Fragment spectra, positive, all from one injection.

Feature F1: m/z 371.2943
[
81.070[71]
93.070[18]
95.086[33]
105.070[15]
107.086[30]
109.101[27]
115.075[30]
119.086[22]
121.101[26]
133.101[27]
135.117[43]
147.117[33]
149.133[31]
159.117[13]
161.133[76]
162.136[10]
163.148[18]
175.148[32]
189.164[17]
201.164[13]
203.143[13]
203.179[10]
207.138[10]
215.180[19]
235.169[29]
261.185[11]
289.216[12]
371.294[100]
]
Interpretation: Ion formula C25H39O2+; adduct and structure open. Likely class: Steroids and steroid derivatives. Eluted at 5.1 min.
Annotated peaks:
81.070: C6H9+
93.070: C7H9+
95.086: C7H11+
105.070: C8H9+
107.086: C8H11+
109.101: C8H13+
115.075: C6H11O2+
119.086: C9H11+
121.101: C9H13+
133.101: C10H13+
135.117: C10H15+
147.117: C11H15+
149.133: C11H17+
159.117: C12H15+
161.133: C12H17+
163.148: C12H19+
175.148: C13H19+
189.164: C14H21+
201.164: C15H21+
203.143: C14H19O+
203.179: C15H23+
207.138: C13H19O2+
215.180: C16H23+
235.169: C15H23O2+
261.185: C17H25O2+
289.216: C19H29O2+
371.294: precursor

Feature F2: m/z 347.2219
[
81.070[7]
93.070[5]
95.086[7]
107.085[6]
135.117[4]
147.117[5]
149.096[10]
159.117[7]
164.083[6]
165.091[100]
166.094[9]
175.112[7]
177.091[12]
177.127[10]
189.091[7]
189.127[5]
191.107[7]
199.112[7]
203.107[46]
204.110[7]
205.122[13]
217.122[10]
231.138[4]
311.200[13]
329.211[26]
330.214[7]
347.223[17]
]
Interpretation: Ion C21H31O4+, likely [M+H]+ of C21H30O4; structure open. Eluted at 5.1 min.
Annotated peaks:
81.070: C6H9+
93.070: C7H9+
95.086: C7H11+
107.085: C8H11+
135.117: C10H15+
147.117: C11H15+
149.096: C10H13O+
159.117: C12H15+
165.091: C10H13O2+
175.112: C12H15O+
177.091: C11H13O2+
177.127: C12H17O+
189.091: C12H13O2+
189.127: C13H17O+
191.107: C12H15O2+
199.112: C14H15O+
203.107: C13H15O2+
205.122: C13H17O2+
217.122: C14H17O2+
231.138: C15H19O2+
311.200: C21H27O2+
329.211: C21H29O3+
347.223: precursor
Ranked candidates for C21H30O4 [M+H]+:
Cc1c(C)c2c(c(C)c1O)C=CC(C)(CCCC(C)CCC(=O)O)O2 (in silico), p=13%
other, p=87%

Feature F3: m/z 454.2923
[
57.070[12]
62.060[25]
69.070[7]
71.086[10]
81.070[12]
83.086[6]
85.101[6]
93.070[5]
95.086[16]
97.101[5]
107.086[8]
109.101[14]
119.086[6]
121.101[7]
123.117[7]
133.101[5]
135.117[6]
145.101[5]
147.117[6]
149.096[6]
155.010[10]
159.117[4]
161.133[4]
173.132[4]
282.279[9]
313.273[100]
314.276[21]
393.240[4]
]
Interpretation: Level 3: LPE 16:0 | C21H44NO7P | [M+H]+. Eluted at 5.1 min.
Annotated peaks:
57.070: C4H9+
62.060: C2H8NO+
69.070: C5H9+
71.086: C5H11+
81.070: C6H9+
83.086: C6H11+
85.101: C6H13+
93.070: C7H9+
95.086: C7H11+
97.101: C7H13+
107.086: C8H11+
109.101: C8H13+
119.086: C9H11+
121.101: C9H13+
123.117: C9H15+
133.101: C10H13+
135.117: C10H15+
145.101: C11H13+
147.117: C11H15+
149.096: C10H13O+
155.010: C3H8O5P+
159.117: C12H15+
161.133: C12H17+
173.132: C13H17+
282.279: C18H36NO+
313.273: C19H37O3+
393.240: C19H38O6P+

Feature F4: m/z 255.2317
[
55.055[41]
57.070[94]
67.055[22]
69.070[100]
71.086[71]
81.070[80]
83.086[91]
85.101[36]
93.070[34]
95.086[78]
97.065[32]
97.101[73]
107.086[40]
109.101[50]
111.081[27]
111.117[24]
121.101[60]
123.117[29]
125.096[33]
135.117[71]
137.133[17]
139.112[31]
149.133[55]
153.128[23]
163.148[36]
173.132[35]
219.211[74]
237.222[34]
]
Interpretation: Ion formula C16H31O2+; adduct and structure open. Eluted at 5.1 min.
Annotated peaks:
55.055: C4H7+
57.070: C4H9+
67.055: C5H7+
69.070: C5H9+
71.086: C5H11+
81.070: C6H9+
83.086: C6H11+
85.101: C6H13+
93.070: C7H9+
95.086: C7H11+
97.065: C6H9O+
97.101: C7H13+
107.086: C8H11+
109.101: C8H13+
111.081: C7H11O+
111.117: C8H15+
121.101: C9H13+
123.117: C9H15+
125.096: C8H13O+
135.117: C10H15+
137.133: C10H17+
139.112: C9H15O+
153.128: C10H17O+
219.211: C16H27+
237.222: C16H29O+

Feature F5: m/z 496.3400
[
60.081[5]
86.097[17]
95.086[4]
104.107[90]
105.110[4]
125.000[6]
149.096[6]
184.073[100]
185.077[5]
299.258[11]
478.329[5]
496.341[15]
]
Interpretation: lysophosphatidylcholine; LPC 16:0; C24H50NO7P; [M+H]+. Eluted at 5.2 min.
Annotated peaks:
60.081: C3H10N+
86.097: C5H12N+
95.086: C7H11+
104.107: C5H14NO+
125.000: C2H6O4P+
149.096: C10H13O+
184.073: C5H15NO4P+
299.258: C18H35O3+
478.329: C24H49NO6P+
496.341: precursor

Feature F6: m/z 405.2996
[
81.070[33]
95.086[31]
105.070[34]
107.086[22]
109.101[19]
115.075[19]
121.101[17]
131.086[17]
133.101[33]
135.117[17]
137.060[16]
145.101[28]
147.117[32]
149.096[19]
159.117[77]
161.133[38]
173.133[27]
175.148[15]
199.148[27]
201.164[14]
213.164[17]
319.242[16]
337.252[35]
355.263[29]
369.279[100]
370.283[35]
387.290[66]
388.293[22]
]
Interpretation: Ion formula C25H41O4+; adduct and structure open. Eluted at 5.2 min.
Annotated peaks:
81.070: C6H9+
95.086: C7H11+
105.070: C8H9+
107.086: C8H11+
109.101: C8H13+
115.075: C6H11O2+
121.101: C9H13+
131.086: C10H11+
133.101: C10H13+
135.117: C10H15+
137.060: C8H9O2+
145.101: C11H13+
147.117: C11H15+
149.096: C10H13O+
159.117: C12H15+
161.133: C12H17+
173.133: C13H17+
175.148: C13H19+
199.148: C15H19+
201.164: C15H21+
213.164: C16H21+
319.242: C24H31+
337.252: C24H33O+
355.263: C24H35O2+
369.279: C25H37O2+
387.290: C25H39O3+

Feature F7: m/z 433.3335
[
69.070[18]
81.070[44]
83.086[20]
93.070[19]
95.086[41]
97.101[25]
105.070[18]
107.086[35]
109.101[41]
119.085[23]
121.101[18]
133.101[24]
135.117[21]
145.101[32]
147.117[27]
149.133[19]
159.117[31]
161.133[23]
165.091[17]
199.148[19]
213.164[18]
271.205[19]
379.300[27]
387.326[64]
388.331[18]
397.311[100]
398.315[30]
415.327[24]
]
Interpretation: Ion formula C27H45O4+; adduct and structure open. Likely class: Steroids and steroid derivatives. Eluted at 5.2 min.
Annotated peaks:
69.070: C5H9+
81.070: C6H9+
83.086: C6H11+
93.070: C7H9+
95.086: C7H11+
97.101: C7H13+
105.070: C8H9+
107.086: C8H11+
109.101: C8H13+
119.085: C9H11+
121.101: C9H13+
133.101: C10H13+
135.117: C10H15+
145.101: C11H13+
147.117: C11H15+
149.133: C11H17+
159.117: C12H15+
161.133: C12H17+
165.091: C10H13O2+
199.148: C15H19+
213.164: C16H21+
271.205: C19H27O+
379.300: C27H39O+
387.326: C26H43O2+
397.311: C27H41O2+

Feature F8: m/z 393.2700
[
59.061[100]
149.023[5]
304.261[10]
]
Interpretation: No confident match or formula. Eluted at 5.2 min.

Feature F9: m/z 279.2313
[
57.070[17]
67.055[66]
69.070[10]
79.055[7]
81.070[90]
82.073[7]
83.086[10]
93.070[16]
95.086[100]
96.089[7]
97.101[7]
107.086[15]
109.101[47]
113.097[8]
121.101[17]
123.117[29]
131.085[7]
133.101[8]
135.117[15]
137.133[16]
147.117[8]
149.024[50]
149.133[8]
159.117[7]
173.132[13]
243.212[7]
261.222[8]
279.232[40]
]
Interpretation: Ion formula C18H31O2+; adduct and structure open. Likely class: Fatty Acyls. Eluted at 5.2 min.
Annotated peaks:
57.070: C4H9+
67.055: C5H7+
69.070: C5H9+
79.055: C6H7+
81.070: C6H9+
83.086: C6H11+
93.070: C7H9+
95.086: C7H11+
97.101: C7H13+
107.086: C8H11+
109.101: C8H13+
113.097: C7H13O+
121.101: C9H13+
123.117: C9H15+
131.085: C10H11+
133.101: C10H13+
135.117: C10H15+
137.133: C10H17+
147.117: C11H15+
149.133: C11H17+
243.212: C18H27+
261.222: C18H29O+
279.232: precursor

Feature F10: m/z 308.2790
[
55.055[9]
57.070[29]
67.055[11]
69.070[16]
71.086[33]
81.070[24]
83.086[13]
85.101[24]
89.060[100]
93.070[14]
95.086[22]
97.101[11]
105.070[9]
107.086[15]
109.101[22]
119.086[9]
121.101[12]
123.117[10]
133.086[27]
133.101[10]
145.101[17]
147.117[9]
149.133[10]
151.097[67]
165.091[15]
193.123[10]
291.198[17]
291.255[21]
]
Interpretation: Ion C16H38NO4+, likely [M+NH4]+ of C16H34O4; structure open. Likely class: Organooxygen compounds. Eluted at 5.2 min.
Annotated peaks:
55.055: C4H7+
57.070: C4H9+
67.055: C5H7+
69.070: C5H9+
71.086: C5H11+
81.070: C6H9+
83.086: C6H11+
85.101: C6H13+
93.070: C7H9+
95.086: C7H11+
97.101: C7H13+
105.070: C8H9+
107.086: C8H11+
109.101: C8H13+
119.086: C9H11+
121.101: C9H13+
123.117: C9H15+
133.101: C10H13+
147.117: C11H15+
149.133: C11H17+
151.097: C6H15O4+
Ranked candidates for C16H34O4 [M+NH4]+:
2-[2-(2-decoxyethoxy)ethoxy]ethanol, CCCCCCCCCCOCCOCCOCCO, p=32%
2-[2-[2-(7-methylnonoxy)ethoxy]ethoxy]ethanol, CCC(C)CCCCCCOCCOCCOCCO, p=6%
2-[2-[2-(8-methylnonoxy)ethoxy]ethoxy]ethanol, CC(C)CCCCCCCOCCOCCOCCO, p=5%
2-[2-[2-(3-methylnonoxy)ethoxy]ethoxy]ethanol, CCCCCCC(C)CCOCCOCCOCCO, p=4%
2-[2-[2-(2-methylnonoxy)ethoxy]ethoxy]ethanol, CCCCCCCC(C)COCCOCCOCCO, p=3%
other, p=50%

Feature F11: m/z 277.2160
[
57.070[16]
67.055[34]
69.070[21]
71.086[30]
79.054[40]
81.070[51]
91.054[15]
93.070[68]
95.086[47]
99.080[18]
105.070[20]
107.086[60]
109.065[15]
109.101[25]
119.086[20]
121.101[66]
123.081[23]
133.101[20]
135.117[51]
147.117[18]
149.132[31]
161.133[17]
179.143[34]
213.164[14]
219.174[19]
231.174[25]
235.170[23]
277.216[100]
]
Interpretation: Ion formula C18H29O2+; adduct and structure open. Eluted at 5.3 min.
Annotated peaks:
57.070: C4H9+
67.055: C5H7+
69.070: C5H9+
71.086: C5H11+
79.054: C6H7+
81.070: C6H9+
91.054: C7H7+
93.070: C7H9+
95.086: C7H11+
99.080: C6H11O+
105.070: C8H9+
107.086: C8H11+
109.065: C7H9O+
109.101: C8H13+
119.086: C9H11+
121.101: C9H13+
123.081: C8H11O+
133.101: C10H13+
135.117: C10H15+
147.117: C11H15+
149.132: C11H17+
161.133: C12H17+
179.143: C12H19O+
213.164: C16H21+
219.174: C15H23O+
231.174: C16H23O+
235.170: C15H23O2+
277.216: precursor

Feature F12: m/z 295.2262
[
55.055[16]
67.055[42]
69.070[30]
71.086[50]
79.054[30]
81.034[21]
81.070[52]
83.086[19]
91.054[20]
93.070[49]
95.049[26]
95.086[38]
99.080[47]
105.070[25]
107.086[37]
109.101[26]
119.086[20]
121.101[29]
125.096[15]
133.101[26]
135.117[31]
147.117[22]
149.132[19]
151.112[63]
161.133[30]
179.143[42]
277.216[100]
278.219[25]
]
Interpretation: Ion formula C18H31O3+; adduct and structure open. Eluted at 5.3 min.
Annotated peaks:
55.055: C4H7+
67.055: C5H7+
69.070: C5H9+
71.086: C5H11+
79.054: C6H7+
81.034: C5H5O+
81.070: C6H9+
83.086: C6H11+
91.054: C7H7+
93.070: C7H9+
95.049: C6H7O+
95.086: C7H11+
99.080: C6H11O+
105.070: C8H9+
107.086: C8H11+
109.101: C8H13+
119.086: C9H11+
121.101: C9H13+
125.096: C8H13O+
133.101: C10H13+
135.117: C10H15+
147.117: C11H15+
149.132: C11H17+
151.112: C10H15O+
161.133: C12H17+
179.143: C12H19O+
277.216: C18H29O2+

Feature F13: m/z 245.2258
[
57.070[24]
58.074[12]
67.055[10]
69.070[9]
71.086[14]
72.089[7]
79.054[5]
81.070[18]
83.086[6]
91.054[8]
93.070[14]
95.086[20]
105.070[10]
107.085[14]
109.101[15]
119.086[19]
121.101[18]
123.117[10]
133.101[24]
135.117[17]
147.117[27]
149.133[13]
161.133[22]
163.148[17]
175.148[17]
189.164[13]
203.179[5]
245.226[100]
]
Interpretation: Ion formula C18H29+; adduct and structure open. Eluted at 5.3 min.
Annotated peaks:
57.070: C4H9+
67.055: C5H7+
69.070: C5H9+
71.086: C5H11+
79.054: C6H7+
81.070: C6H9+
83.086: C6H11+
91.054: C7H7+
93.070: C7H9+
95.086: C7H11+
105.070: C8H9+
107.085: C8H11+
109.101: C8H13+
119.086: C9H11+
121.101: C9H13+
123.117: C9H15+
133.101: C10H13+
135.117: C10H15+
147.117: C11H15+
149.133: C11H17+
161.133: C12H17+
163.148: C12H19+
175.148: C13H19+
189.164: C14H21+
203.179: C15H23+
245.226: precursor

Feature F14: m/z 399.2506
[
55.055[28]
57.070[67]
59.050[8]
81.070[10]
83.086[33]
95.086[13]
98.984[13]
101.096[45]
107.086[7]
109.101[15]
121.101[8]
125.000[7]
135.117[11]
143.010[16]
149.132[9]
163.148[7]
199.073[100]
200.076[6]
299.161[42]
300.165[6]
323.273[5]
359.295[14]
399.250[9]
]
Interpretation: Best structure, with high confidence: Tri(butoxyethyl)phosphate, CCCCOCCOP(=O)(OCCOCCCC)OCCOCCCC (C18H39O7P, [M+H]+). Likely class: Organic phosphoric acids and derivatives. Eluted at 5.3 min.
Annotated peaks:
55.055: C4H7+
57.070: C4H9+
59.050: C3H7O+
81.070: C6H9+
83.086: C6H11+
95.086: C7H11+
98.984: H4O4P+
101.096: C6H13O+
107.086: C8H11+
109.101: C8H13+
121.101: C9H13+
125.000: C2H6O4P+
135.117: C10H15+
143.010: C2H8O5P+
149.132: C11H17+
163.148: C12H19+
199.073: C6H16O5P+
299.161: C12H28O6P+
399.250: precursor
Ranked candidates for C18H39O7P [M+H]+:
Tri(butoxyethyl)phosphate, CCCCOCCOP(=O)(OCCOCCCC)OCCOCCCC, p=93%
other, p=7%

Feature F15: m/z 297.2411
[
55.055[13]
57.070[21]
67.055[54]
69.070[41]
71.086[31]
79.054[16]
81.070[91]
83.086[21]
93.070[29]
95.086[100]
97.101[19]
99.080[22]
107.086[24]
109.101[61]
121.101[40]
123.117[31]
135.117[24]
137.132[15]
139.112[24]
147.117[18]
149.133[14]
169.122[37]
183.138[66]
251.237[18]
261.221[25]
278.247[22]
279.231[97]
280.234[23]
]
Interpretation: Ion formula C18H33O3+; adduct and structure open. Eluted at 5.4 min.
Annotated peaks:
55.055: C4H7+
57.070: C4H9+
67.055: C5H7+
69.070: C5H9+
71.086: C5H11+
79.054: C6H7+
81.070: C6H9+
83.086: C6H11+
93.070: C7H9+
95.086: C7H11+
97.101: C7H13+
99.080: C6H11O+
107.086: C8H11+
109.101: C8H13+
121.101: C9H13+
123.117: C9H15+
135.117: C10H15+
137.132: C10H17+
139.112: C9H15O+
147.117: C11H15+
149.133: C11H17+
169.122: C10H17O2+
183.138: C11H19O2+
251.237: C17H31O+
261.221: C18H29O+
279.231: C18H31O2+

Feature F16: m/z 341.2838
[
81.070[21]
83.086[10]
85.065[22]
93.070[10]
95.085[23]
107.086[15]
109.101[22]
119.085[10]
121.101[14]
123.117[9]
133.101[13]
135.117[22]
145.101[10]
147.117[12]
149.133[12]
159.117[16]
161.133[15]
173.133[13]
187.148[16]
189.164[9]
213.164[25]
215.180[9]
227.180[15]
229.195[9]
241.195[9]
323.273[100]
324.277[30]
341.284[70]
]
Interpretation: Ion formula C24H37O+; adduct and structure open. Likely class: Steroids and steroid derivatives. Eluted at 5.4 min.
Annotated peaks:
81.070: C6H9+
83.086: C6H11+
85.065: C5H9O+
93.070: C7H9+
95.085: C7H11+
107.086: C8H11+
109.101: C8H13+
119.085: C9H11+
121.101: C9H13+
123.117: C9H15+
133.101: C10H13+
135.117: C10H15+
145.101: C11H13+
147.117: C11H15+
149.133: C11H17+
159.117: C12H15+
161.133: C12H17+
173.133: C13H17+
187.148: C14H19+
189.164: C14H21+
213.164: C16H21+
215.180: C16H23+
227.180: C17H23+
229.195: C17H25+
241.195: C18H25+
323.273: C24H35+
341.284: precursor
Ranked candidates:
CC(CCC=O)C1CCC2C3CCC4CC(O)CCC4(C)C3=CCC12C as [M+H-H2O]+, p=4%
CC(=O)CCCC1CCC2C3CC=C4CC(O)CCC4(C)C3CCC12C as [M+H-H2O]+, p=3%
Lithocholic acid, CC(CCC(=O)O)C1CCC2C3CCC4CC(O)CCC4(C)C3CCC12C as [M+H-2H2O]+, p=3%
other, p=90%

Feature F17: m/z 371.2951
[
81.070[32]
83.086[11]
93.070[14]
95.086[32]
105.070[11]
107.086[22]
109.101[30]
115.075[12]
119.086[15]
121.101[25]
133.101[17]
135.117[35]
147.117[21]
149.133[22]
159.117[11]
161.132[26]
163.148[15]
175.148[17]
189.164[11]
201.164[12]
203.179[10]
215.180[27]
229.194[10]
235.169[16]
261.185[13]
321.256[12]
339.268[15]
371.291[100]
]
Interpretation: Unknown. Eluted at 5.4 min.

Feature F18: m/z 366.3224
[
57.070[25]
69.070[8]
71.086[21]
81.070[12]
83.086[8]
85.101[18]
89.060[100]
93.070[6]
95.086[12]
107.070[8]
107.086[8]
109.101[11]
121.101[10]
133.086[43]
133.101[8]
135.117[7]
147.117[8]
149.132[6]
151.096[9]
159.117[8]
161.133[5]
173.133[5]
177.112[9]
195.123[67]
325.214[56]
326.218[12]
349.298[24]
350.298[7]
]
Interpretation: Ion C19H44NO5+, likely [M+NH4]+ of C19H40O5; structure open. Likely class: Organooxygen compounds. Eluted at 5.4 min.
Annotated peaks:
57.070: C4H9+
69.070: C5H9+
71.086: C5H11+
81.070: C6H9+
83.086: C6H11+
85.101: C6H13+
93.070: C7H9+
95.086: C7H11+
107.070: C4H11O3+
107.086: C8H11+
109.101: C8H13+
121.101: C9H13+
133.101: C10H13+
135.117: C10H15+
147.117: C11H15+
149.132: C11H17+
151.096: C6H15O4+
159.117: C12H15+
161.133: C12H17+
173.133: C13H17+
195.123: C8H19O5+
Ranked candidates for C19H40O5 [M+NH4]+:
2-[2-[2-(2-undecoxyethoxy)ethoxy]ethoxy]ethanol, CCCCCCCCCCCOCCOCCOCCOCCO, p=31%
other, p=69%

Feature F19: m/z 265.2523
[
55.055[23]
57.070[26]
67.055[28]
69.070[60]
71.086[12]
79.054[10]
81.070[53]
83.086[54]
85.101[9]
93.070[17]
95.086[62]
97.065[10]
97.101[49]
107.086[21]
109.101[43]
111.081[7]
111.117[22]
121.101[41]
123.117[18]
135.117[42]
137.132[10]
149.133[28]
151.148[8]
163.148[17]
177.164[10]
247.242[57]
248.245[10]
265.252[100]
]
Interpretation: Ion formula C18H33O+; adduct and structure open. Likely class: Fatty Acyls. Eluted at 5.4 min.
Annotated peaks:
55.055: C4H7+
57.070: C4H9+
67.055: C5H7+
69.070: C5H9+
71.086: C5H11+
79.054: C6H7+
81.070: C6H9+
83.086: C6H11+
85.101: C6H13+
93.070: C7H9+
95.086: C7H11+
97.065: C6H9O+
97.101: C7H13+
107.086: C8H11+
109.101: C8H13+
111.081: C7H11O+
111.117: C8H15+
121.101: C9H13+
123.117: C9H15+
135.117: C10H15+
137.132: C10H17+
149.133: C11H17+
151.148: C11H19+
163.148: C12H19+
177.164: C13H21+
247.242: C18H31+
265.252: precursor

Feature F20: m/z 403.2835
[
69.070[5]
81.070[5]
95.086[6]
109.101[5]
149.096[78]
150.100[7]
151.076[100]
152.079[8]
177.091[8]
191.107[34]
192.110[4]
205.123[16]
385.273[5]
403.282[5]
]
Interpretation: Ion formula C25H39O4+; adduct and structure open. Likely class: Prenol lipids. Eluted at 5.5 min.
Annotated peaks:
69.070: C5H9+
81.070: C6H9+
95.086: C7H11+
109.101: C8H13+
149.096: C10H13O+
151.076: C9H11O2+
177.091: C11H13O2+
191.107: C12H15O2+
205.123: C13H17O2+
385.273: C25H37O3+
403.282: precursor

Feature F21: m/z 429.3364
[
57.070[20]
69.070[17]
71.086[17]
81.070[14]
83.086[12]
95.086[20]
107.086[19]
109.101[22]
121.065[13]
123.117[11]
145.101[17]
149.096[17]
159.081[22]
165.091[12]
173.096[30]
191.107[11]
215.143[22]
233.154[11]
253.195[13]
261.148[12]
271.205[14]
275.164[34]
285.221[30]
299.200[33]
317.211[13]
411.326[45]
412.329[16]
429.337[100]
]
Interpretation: Ion formula C28H45O3+; adduct and structure open. Eluted at 5.5 min.
Annotated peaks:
57.070: C4H9+
69.070: C5H9+
71.086: C5H11+
81.070: C6H9+
83.086: C6H11+
95.086: C7H11+
107.086: C8H11+
109.101: C8H13+
121.065: C8H9O+
123.117: C9H15+
145.101: C11H13+
149.096: C10H13O+
159.081: C11H11O+
165.091: C10H13O2+
173.096: C12H13O+
191.107: C12H15O2+
215.143: C15H19O+
233.154: C15H21O2+
253.195: C19H25+
261.148: C16H21O3+
271.205: C19H27O+
275.164: C17H23O3+
285.221: C20H29O+
299.200: C20H27O2+
317.211: C20H29O3+
411.326: C28H43O2+
429.337: precursor

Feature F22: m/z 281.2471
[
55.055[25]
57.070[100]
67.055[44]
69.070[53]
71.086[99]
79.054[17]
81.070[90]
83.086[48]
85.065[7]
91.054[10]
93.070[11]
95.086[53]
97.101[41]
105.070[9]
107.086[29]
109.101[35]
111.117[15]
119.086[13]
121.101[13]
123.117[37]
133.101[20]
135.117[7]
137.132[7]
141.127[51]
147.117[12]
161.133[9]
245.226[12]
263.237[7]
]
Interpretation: Ion formula C18H33O2+; adduct and structure open. Likely class: Fatty Acyls. Eluted at 5.5 min.
Annotated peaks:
55.055: C4H7+
57.070: C4H9+
67.055: C5H7+
69.070: C5H9+
71.086: C5H11+
79.054: C6H7+
81.070: C6H9+
83.086: C6H11+
85.065: C5H9O+
91.054: C7H7+
93.070: C7H9+
95.086: C7H11+
97.101: C7H13+
105.070: C8H9+
107.086: C8H11+
109.101: C8H13+
111.117: C8H15+
119.086: C9H11+
121.101: C9H13+
123.117: C9H15+
133.101: C10H13+
135.117: C10H15+
137.132: C10H17+
141.127: C9H17O+
147.117: C11H15+
245.226: C18H29+
263.237: C18H31O+

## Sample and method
Organism: Rattus norvegicus
Instrument: Q Exactive
Study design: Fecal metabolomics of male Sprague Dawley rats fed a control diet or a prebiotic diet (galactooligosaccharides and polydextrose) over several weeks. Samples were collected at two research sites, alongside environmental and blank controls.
Material: feces
Dataset: ONR RatStudy
Tags: Sleep Deprivation
Accession: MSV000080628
